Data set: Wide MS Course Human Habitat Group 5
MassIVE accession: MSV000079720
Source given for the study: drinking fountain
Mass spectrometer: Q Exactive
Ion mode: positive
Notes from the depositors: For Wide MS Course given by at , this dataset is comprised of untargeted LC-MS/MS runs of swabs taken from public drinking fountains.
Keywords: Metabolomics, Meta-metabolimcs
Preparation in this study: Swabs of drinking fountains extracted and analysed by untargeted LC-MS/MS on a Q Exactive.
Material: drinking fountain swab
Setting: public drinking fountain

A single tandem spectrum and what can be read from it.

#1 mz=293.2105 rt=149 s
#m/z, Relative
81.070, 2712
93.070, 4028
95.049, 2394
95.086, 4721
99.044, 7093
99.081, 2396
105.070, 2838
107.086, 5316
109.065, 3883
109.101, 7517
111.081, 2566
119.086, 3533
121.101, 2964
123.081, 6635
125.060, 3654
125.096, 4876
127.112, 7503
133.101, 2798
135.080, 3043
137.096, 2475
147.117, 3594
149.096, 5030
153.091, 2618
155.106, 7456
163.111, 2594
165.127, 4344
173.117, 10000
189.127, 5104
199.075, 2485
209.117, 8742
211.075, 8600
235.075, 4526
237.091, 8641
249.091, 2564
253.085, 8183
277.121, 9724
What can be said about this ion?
Ion formula C18H29O3+; adduct and structure open.
Peak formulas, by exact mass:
209.117 = C12H17O3+ loss of C6H12
189.127 = C13H17O+
173.117 = C9H17O3+
165.127 = C11H17O+
163.111 = C11H15O+
155.106 = C9H15O2+
147.117 = C11H15+
137.096 = C9H13O+
127.112 = C8H15O+
125.060 = C7H9O2+
119.086 = C9H11+
111.081 = C7H11O+
109.101 = C8H13+
109.065 = C7H9O+
107.086 = C8H11+
105.070 = C8H9+
99.081 = C6H11O+
99.044 = C5H7O2+
95.086 = C7H11+
95.049 = C6H7O+
93.070 = C7H9+
81.070 = C6H9+
